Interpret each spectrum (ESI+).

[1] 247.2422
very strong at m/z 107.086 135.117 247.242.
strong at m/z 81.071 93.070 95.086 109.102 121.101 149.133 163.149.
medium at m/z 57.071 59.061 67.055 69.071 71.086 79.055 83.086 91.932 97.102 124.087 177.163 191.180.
The ion is C18H31+. RT = 1019 s.
Annotated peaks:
  57.071 = C4H9+
  67.055 = C5H7+
  69.071 = C5H9+
  71.086 = C5H11+
  79.055 = C6H7+
  81.071 = C6H9+
  83.086 = C6H11+
  93.070 = C7H9+
  95.086 = C7H11+
  97.102 = C7H13+
  107.086 = C8H11+
  109.102 = C8H13+
  121.101 = C9H13+
  135.117 = C10H15+
  149.133 = C11H17+ loss of C7H14
  163.149 = C12H19+ loss of C6H12
  177.163 = C13H21+ loss of C5H10
  191.180 = C14H23+ loss of C4H8
  247.242 = C18H31+ (precursor)

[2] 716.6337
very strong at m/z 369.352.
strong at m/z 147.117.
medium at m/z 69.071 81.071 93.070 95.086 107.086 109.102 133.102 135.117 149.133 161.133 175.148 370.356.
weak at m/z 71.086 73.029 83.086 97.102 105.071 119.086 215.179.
[M+NH4]+ of CE 22:5, C49H78O2 (rule-based lipid annotation). RT = 1018 s.
Annotated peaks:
  69.071 = C5H9+
  71.086 = C5H11+
  73.029 = C3H5O2+
  81.071 = C6H9+
  83.086 = C6H11+
  93.070 = C7H9+
  95.086 = C7H11+
  97.102 = C7H13+
  105.071 = C8H9+
  107.086 = C8H11+
  109.102 = C8H13+
  119.086 = C9H11+
  133.102 = C10H13+
  135.117 = C10H15+
  147.117 = C11H15+
  149.133 = C11H17+
  161.133 = C12H17+
  175.148 = C13H19+
  215.179 = C16H23+
  369.352 = C27H45+

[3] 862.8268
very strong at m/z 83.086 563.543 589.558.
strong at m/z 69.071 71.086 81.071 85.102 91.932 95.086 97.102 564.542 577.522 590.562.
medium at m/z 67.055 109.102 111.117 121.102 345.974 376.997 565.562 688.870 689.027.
Ion C55H108NO5+, likely [M+NH4]+ of C55H104O5; structure open. Class: Glycerolipids. RT = 1034 s.
Annotated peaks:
  67.055 = C5H7+
  69.071 = C5H9+
  71.086 = C5H11+
  81.071 = C6H9+
  83.086 = C6H11+
  85.102 = C6H13+
  95.086 = C7H11+
  97.102 = C7H13+
  109.102 = C8H13+
  111.117 = C8H15+
  121.102 = C9H13+
  563.543 = C37H71O3+
  565.562 = C37H73O3+
  577.522 = C37H69O4+
  589.558 = C39H73O3+

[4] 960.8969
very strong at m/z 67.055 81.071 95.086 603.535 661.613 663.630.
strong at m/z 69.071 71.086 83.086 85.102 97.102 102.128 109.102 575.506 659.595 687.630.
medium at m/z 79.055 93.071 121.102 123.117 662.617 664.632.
The ion is C61H118NO6+. Class: Glycerolipids. RT = 1058 s.
Annotated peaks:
  67.055 = C5H7+
  69.071 = C5H9+
  71.086 = C5H11+
  79.055 = C6H7+
  81.071 = C6H9+
  83.086 = C6H11+
  85.102 = C6H13+
  93.071 = C7H9+
  95.086 = C7H11+
  97.102 = C7H13+
  109.102 = C8H13+
  121.102 = C9H13+
  123.117 = C9H15+
  575.506 = C37H67O4+
  603.535 = C39H71O4+
  661.613 = C43H81O4+
  663.630 = C43H83O4+
  687.630 = C45H83O4+

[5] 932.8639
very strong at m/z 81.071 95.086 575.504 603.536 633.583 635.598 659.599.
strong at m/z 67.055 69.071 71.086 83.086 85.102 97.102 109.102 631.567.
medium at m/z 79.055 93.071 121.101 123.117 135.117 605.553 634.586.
Lipid: TG 56:2 (C59H110O6, [M+NH4]+). Only the total of carbons and double bonds is known. RT = 1042 s.
Annotated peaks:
  67.055 = C5H7+
  69.071 = C5H9+
  71.086 = C5H11+
  79.055 = C6H7+
  81.071 = C6H9+
  83.086 = C6H11+
  85.102 = C6H13+
  93.071 = C7H9+
  95.086 = C7H11+
  97.102 = C7H13+
  109.102 = C8H13+
  121.101 = C9H13+
  123.117 = C9H15+
  135.117 = C10H15+
  575.504 = C37H67O4+
  603.536 = C39H71O4+
  605.553 = C39H73O4+
  631.567 = C41H75O4+
  633.583 = C41H77O4+
  635.598 = C41H79O4+
  659.599 = C43H79O4+

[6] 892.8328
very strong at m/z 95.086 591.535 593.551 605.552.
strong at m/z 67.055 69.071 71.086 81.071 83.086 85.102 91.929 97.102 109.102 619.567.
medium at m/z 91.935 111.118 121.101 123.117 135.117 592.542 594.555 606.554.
Level 3: TG 53:1 | C56H106O6 | [M+NH4]+. Sum composition; the individual chains are not resolved. RT = 1035 s.
Annotated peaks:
  67.055 = C5H7+
  69.071 = C5H9+
  71.086 = C5H11+
  81.071 = C6H9+
  83.086 = C6H11+
  85.102 = C6H13+
  95.086 = C7H11+
  97.102 = C7H13+
  109.102 = C8H13+
  111.118 = C8H15+
  121.101 = C9H13+
  123.117 = C9H15+
  135.117 = C10H15+
  591.535 = C38H71O4+
  593.551 = C38H73O4+
  605.552 = C39H73O4+
  619.567 = C40H75O4+

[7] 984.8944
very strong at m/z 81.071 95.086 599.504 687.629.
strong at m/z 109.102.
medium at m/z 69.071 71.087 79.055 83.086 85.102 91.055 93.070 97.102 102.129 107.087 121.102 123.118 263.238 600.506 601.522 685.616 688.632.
The ion is C63H118NO6+. Class: Glycerolipids. RT = 1041 s.
Annotated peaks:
  69.071 = C5H9+
  71.087 = C5H11+
  79.055 = C6H7+
  81.071 = C6H9+
  83.086 = C6H11+
  85.102 = C6H13+
  91.055 = C7H7+
  93.070 = C7H9+
  95.086 = C7H11+
  97.102 = C7H13+
  107.087 = C8H11+
  109.102 = C8H13+
  121.102 = C9H13+
  123.118 = C9H15+
  263.238 = C18H31O+
  599.504 = C39H67O4+
  601.522 = C39H69O4+
  685.616 = C45H81O4+
  687.629 = C45H83O4+

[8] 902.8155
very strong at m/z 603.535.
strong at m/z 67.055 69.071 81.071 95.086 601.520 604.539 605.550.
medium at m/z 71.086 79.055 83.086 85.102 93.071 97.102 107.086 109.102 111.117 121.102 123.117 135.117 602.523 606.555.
[M+NH4]+ of TG 54:3, C57H104O6 (rule-based lipid annotation). RT = 1018 s.
Annotated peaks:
  67.055 = C5H7+
  69.071 = C5H9+
  71.086 = C5H11+
  79.055 = C6H7+
  81.071 = C6H9+
  83.086 = C6H11+
  85.102 = C6H13+
  93.071 = C7H9+
  95.086 = C7H11+
  97.102 = C7H13+
  107.086 = C8H11+
  109.102 = C8H13+
  111.117 = C8H15+
  121.102 = C9H13+
  123.117 = C9H15+
  135.117 = C10H15+
  601.520 = C39H69O4+
  603.535 = C39H71O4+
  605.550 = C39H73O4+

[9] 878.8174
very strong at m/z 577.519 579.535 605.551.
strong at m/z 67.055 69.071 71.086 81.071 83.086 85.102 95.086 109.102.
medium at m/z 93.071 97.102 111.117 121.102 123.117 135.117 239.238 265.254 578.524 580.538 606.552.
The ion is C55H108NO6+. Class: Glycerolipids. RT = 1026 s.
Annotated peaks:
  67.055 = C5H7+
  69.071 = C5H9+
  71.086 = C5H11+
  81.071 = C6H9+
  83.086 = C6H11+
  85.102 = C6H13+
  93.071 = C7H9+
  95.086 = C7H11+
  97.102 = C7H13+
  109.102 = C8H13+
  111.117 = C8H15+
  121.102 = C9H13+
  123.117 = C9H15+
  135.117 = C10H15+
  239.238 = C16H31O+
  265.254 = C18H33O+
  577.519 = C37H69O4+
  579.535 = C37H71O4+
  605.551 = C39H73O4+

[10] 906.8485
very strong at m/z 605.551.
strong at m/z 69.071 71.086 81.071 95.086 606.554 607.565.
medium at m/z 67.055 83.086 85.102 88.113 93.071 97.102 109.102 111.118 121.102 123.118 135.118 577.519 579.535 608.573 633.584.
The ion is C57H112NO6+. Class: Glycerolipids. RT = 1036 s.
Annotated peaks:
  67.055 = C5H7+
  69.071 = C5H9+
  71.086 = C5H11+
  81.071 = C6H9+
  83.086 = C6H11+
  85.102 = C6H13+
  93.071 = C7H9+
  95.086 = C7H11+
  97.102 = C7H13+
  109.102 = C8H13+
  111.118 = C8H15+
  121.102 = C9H13+
  123.118 = C9H15+
  135.118 = C10H15+
  577.519 = C37H69O4+
  579.535 = C37H71O4+
  605.551 = C39H73O4+
  607.565 = C39H75O4+
  633.584 = C41H77O4+

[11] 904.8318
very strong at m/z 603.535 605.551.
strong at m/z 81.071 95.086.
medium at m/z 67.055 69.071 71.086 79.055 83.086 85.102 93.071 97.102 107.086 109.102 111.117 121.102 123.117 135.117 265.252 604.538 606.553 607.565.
The ion is C57H110NO6+. Class: Glycerolipids. RT = 1027 s.
Annotated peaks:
  67.055 = C5H7+
  69.071 = C5H9+
  71.086 = C5H11+
  79.055 = C6H7+
  81.071 = C6H9+
  83.086 = C6H11+
  85.102 = C6H13+
  93.071 = C7H9+
  95.086 = C7H11+
  97.102 = C7H13+
  107.086 = C8H11+
  109.102 = C8H13+
  111.117 = C8H15+
  121.102 = C9H13+
  123.117 = C9H15+
  135.117 = C10H15+
  265.252 = C18H33O+
  603.535 = C39H71O4+
  605.551 = C39H73O4+
  607.565 = C39H75O4+

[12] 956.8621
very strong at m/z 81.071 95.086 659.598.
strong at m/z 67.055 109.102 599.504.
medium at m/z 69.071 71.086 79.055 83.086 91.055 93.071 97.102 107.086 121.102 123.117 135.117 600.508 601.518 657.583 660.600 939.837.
The ion is C61H114NO6+. Class: Glycerolipids. RT = 1025 s.
Annotated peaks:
  67.055 = C5H7+
  69.071 = C5H9+
  71.086 = C5H11+
  79.055 = C6H7+
  81.071 = C6H9+
  83.086 = C6H11+
  91.055 = C7H7+
  93.071 = C7H9+
  95.086 = C7H11+
  97.102 = C7H13+
  107.086 = C8H11+
  109.102 = C8H13+
  121.102 = C9H13+
  123.117 = C9H15+
  135.117 = C10H15+
  599.504 = C39H67O4+
  601.518 = C39H69O4+
  657.583 = C43H77O4+
  659.598 = C43H79O4+
  939.837 = C61H111O6+ loss of NH3

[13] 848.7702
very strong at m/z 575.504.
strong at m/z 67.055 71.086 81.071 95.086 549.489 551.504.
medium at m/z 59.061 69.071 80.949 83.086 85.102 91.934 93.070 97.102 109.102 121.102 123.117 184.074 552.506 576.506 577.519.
[M+NH4]+ of TG 50:2, C53H98O6 (rule-based lipid annotation). Sum composition; the individual chains are not resolved. RT = 1036 s.
Annotated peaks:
  67.055 = C5H7+
  69.071 = C5H9+
  71.086 = C5H11+
  81.071 = C6H9+
  83.086 = C6H11+
  85.102 = C6H13+
  93.070 = C7H9+
  95.086 = C7H11+
  97.102 = C7H13+
  109.102 = C8H13+
  121.102 = C9H13+
  123.117 = C9H15+
  549.489 = C35H65O4+
  551.504 = C35H67O4+
  575.504 = C37H67O4+
  577.519 = C37H69O4+

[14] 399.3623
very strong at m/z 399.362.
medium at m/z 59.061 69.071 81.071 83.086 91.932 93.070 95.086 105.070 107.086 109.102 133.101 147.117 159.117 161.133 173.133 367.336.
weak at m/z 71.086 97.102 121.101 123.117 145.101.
The ion is C28H47O+. Class: Steroids and steroid derivatives. RT = 1020 s.
Annotated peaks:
  69.071 = C5H9+
  71.086 = C5H11+
  81.071 = C6H9+
  83.086 = C6H11+
  93.070 = C7H9+
  95.086 = C7H11+
  97.102 = C7H13+
  105.070 = C8H9+
  107.086 = C8H11+
  109.102 = C8H13+
  121.101 = C9H13+
  123.117 = C9H15+
  133.101 = C10H13+
  145.101 = C11H13+
  147.117 = C11H15+
  159.117 = C12H15+
  161.133 = C12H17+
  173.133 = C13H17+
  367.336 = C27H43+ loss of CH4O
  399.362 = C28H47O+ (precursor)

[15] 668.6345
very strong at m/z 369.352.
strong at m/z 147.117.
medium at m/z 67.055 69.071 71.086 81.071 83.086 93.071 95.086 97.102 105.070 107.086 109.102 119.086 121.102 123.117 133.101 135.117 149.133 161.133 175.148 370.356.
CE 18:1, C45H78O2, [M+NH4]+; cholesteryl ester by its class-specific fragments. The chain is known only by its carbons and double bonds. RT = 1040 s.
Annotated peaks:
  67.055 = C5H7+
  69.071 = C5H9+
  71.086 = C5H11+
  81.071 = C6H9+
  83.086 = C6H11+
  93.071 = C7H9+
  95.086 = C7H11+
  97.102 = C7H13+
  105.070 = C8H9+
  107.086 = C8H11+
  109.102 = C8H13+
  119.086 = C9H11+
  121.102 = C9H13+
  123.117 = C9H15+
  133.101 = C10H13+
  135.117 = C10H15+
  147.117 = C11H15+
  149.133 = C11H17+
  161.133 = C12H17+
  175.148 = C13H19+
  369.352 = C27H45+

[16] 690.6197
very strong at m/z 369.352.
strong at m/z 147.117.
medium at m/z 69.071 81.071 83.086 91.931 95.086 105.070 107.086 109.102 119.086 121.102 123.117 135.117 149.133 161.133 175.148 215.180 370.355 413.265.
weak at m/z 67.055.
CE 20:4, C47H76O2, [M+NH4]+; cholesteryl ester by its class-specific fragments. Double-bond position and branching are not determined. RT = 1034 s.
Annotated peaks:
  67.055 = C5H7+
  69.071 = C5H9+
  81.071 = C6H9+
  83.086 = C6H11+
  95.086 = C7H11+
  105.070 = C8H9+
  107.086 = C8H11+
  109.102 = C8H13+
  119.086 = C9H11+
  121.102 = C9H13+
  123.117 = C9H15+
  135.117 = C10H15+
  147.117 = C11H15+
  149.133 = C11H17+
  161.133 = C12H17+
  175.148 = C13H19+
  215.180 = C16H23+
  369.352 = C27H45+

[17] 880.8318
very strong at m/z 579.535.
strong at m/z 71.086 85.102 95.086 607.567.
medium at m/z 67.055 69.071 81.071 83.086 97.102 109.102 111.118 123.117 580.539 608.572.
Level 3: TG 52:0 | C55H106O6 | [M+NH4]+. Only the total of carbons and double bonds is known. RT = 1039 s.
Annotated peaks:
  67.055 = C5H7+
  69.071 = C5H9+
  71.086 = C5H11+
  81.071 = C6H9+
  83.086 = C6H11+
  85.102 = C6H13+
  95.086 = C7H11+
  97.102 = C7H13+
  109.102 = C8H13+
  111.118 = C8H15+
  123.117 = C9H15+
  579.535 = C37H71O4+
  607.567 = C39H75O4+

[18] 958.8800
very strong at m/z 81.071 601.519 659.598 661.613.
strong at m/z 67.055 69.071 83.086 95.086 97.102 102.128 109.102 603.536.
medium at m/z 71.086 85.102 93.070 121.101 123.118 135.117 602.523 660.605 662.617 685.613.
The ion is C61H116NO6+. Class: Glycerolipids. RT = 1038 s.
Annotated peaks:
  67.055 = C5H7+
  69.071 = C5H9+
  71.086 = C5H11+
  81.071 = C6H9+
  83.086 = C6H11+
  85.102 = C6H13+
  93.070 = C7H9+
  95.086 = C7H11+
  97.102 = C7H13+
  109.102 = C8H13+
  121.101 = C9H13+
  123.118 = C9H15+
  135.117 = C10H15+
  601.519 = C39H69O4+
  603.536 = C39H71O4+
  659.598 = C43H79O4+
  660.605 = C43H80O4+•
  661.613 = C43H81O4+
  685.613 = C45H81O4+

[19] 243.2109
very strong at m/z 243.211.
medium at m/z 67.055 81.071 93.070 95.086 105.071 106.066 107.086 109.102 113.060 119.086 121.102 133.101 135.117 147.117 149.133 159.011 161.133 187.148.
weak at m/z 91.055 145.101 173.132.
The ion is C18H27+. RT = 1037 s.
Annotated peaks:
  67.055 = C5H7+
  81.071 = C6H9+
  91.055 = C7H7+
  93.070 = C7H9+
  95.086 = C7H11+
  105.071 = C8H9+
  107.086 = C8H11+
  109.102 = C8H13+
  119.086 = C9H11+
  121.102 = C9H13+
  133.101 = C10H13+
  135.117 = C10H15+
  145.101 = C11H13+ loss of C7H14
  147.117 = C11H15+ loss of C7H12
  149.133 = C11H17+ loss of C7H10
  161.133 = C12H17+ loss of C6H10
  173.132 = C13H17+ loss of C5H10
  187.148 = C14H19+ loss of C4H8
  243.211 = C18H27+ (precursor)

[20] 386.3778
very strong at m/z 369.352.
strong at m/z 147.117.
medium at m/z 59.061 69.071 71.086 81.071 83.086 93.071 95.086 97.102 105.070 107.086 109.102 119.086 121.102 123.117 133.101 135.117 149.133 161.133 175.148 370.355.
The ion is C27H48N+. Class: Steroids and steroid derivatives. RT = 1037 s.
Annotated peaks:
  69.071 = C5H9+
  71.086 = C5H11+
  81.071 = C6H9+
  83.086 = C6H11+
  93.071 = C7H9+
  95.086 = C7H11+
  97.102 = C7H13+
  105.070 = C8H9+
  107.086 = C8H11+
  109.102 = C8H13+
  119.086 = C9H11+
  121.102 = C9H13+
  123.117 = C9H15+
  133.101 = C10H13+
  135.117 = C10H15+
  147.117 = C11H15+
  149.133 = C11H17+
  161.133 = C12H17+
  175.148 = C13H19+
  369.352 = C27H45+ loss of NH3

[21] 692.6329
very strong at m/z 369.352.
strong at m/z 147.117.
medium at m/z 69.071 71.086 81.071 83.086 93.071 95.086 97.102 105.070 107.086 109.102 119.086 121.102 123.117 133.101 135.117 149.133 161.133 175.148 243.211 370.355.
Fragments are those of a cholesteryl ester. Mass fits CE 20:3, C47H78O2, as [M+NH4]+. RT = 1018 s.
Annotated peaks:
  69.071 = C5H9+
  71.086 = C5H11+
  81.071 = C6H9+
  83.086 = C6H11+
  93.071 = C7H9+
  95.086 = C7H11+
  97.102 = C7H13+
  105.070 = C8H9+
  107.086 = C8H11+
  109.102 = C8H13+
  119.086 = C9H11+
  121.102 = C9H13+
  123.117 = C9H15+
  133.101 = C10H13+
  135.117 = C10H15+
  147.117 = C11H15+
  149.133 = C11H17+
  161.133 = C12H17+
  175.148 = C13H19+
  243.211 = C18H27+
  369.352 = C27H45+

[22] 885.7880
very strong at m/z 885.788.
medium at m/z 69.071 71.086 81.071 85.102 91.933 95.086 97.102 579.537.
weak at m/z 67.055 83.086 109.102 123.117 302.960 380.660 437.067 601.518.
Ion C55H106NaO6+, likely [M+Na]+ of C55H106O6; structure open. Class: Glycerolipids. RT = 1042 s.
Annotated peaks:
  67.055 = C5H7+
  69.071 = C5H9+
  71.086 = C5H11+
  81.071 = C6H9+
  83.086 = C6H11+
  85.102 = C6H13+
  95.086 = C7H11+
  97.102 = C7H13+
  109.102 = C8H13+
  123.117 = C9H15+
  601.518 = C37H70NaO4+
  885.788 = C55H106NaO6+ (precursor)

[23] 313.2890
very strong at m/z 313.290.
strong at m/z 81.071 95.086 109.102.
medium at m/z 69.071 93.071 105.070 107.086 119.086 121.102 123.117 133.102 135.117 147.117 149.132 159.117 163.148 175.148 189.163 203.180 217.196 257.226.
The ion is C23H37+. RT = 1017 s.
Annotated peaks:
  69.071 = C5H9+
  81.071 = C6H9+
  93.071 = C7H9+
  95.086 = C7H11+
  105.070 = C8H9+
  107.086 = C8H11+
  109.102 = C8H13+
  119.086 = C9H11+
  121.102 = C9H13+
  123.117 = C9H15+
  133.102 = C10H13+
  135.117 = C10H15+
  147.117 = C11H15+
  149.132 = C11H17+
  159.117 = C12H15+
  163.148 = C12H19+
  175.148 = C13H19+
  189.163 = C14H21+
  203.180 = C15H23+
  217.196 = C16H25+ loss of C7H12
  257.226 = C19H29+ loss of C4H8
  313.290 = C23H37+ (precursor)

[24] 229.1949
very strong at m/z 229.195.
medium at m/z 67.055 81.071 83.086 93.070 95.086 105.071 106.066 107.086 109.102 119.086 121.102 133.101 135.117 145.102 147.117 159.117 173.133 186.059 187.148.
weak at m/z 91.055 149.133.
The ion is C17H25+. RT = 1017 s.
Annotated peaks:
  67.055 = C5H7+
  81.071 = C6H9+
  83.086 = C6H11+
  91.055 = C7H7+
  93.070 = C7H9+
  95.086 = C7H11+
  105.071 = C8H9+
  107.086 = C8H11+
  109.102 = C8H13+
  119.086 = C9H11+
  121.102 = C9H13+
  133.101 = C10H13+ loss of C7H12
  135.117 = C10H15+ loss of C7H10
  145.102 = C11H13+ loss of C6H12
  147.117 = C11H15+ loss of C6H10
  149.133 = C11H17+ loss of C6H8
  159.117 = C12H15+ loss of C5H10
  173.133 = C13H17+ loss of C4H8
  187.148 = C14H19+ loss of C3H6
  229.195 = C17H25+ (precursor)

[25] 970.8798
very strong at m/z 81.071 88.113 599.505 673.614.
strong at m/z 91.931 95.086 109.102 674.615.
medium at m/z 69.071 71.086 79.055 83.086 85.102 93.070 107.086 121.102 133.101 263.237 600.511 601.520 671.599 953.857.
The ion is C62H116NO6+. Class: Glycerolipids. RT = 1035 s.
Annotated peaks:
  69.071 = C5H9+
  71.086 = C5H11+
  79.055 = C6H7+
  81.071 = C6H9+
  83.086 = C6H11+
  85.102 = C6H13+
  93.070 = C7H9+
  95.086 = C7H11+
  107.086 = C8H11+
  109.102 = C8H13+
  121.102 = C9H13+
  133.101 = C10H13+
  263.237 = C18H31O+
  599.505 = C39H67O4+
  601.520 = C39H69O4+
  671.599 = C44H79O4+
  673.614 = C44H81O4+
  953.857 = C62H113O6+ loss of NH3

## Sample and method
Organism or sample type: Homo sapiens
Acquired on: Q-Exactive
Preparation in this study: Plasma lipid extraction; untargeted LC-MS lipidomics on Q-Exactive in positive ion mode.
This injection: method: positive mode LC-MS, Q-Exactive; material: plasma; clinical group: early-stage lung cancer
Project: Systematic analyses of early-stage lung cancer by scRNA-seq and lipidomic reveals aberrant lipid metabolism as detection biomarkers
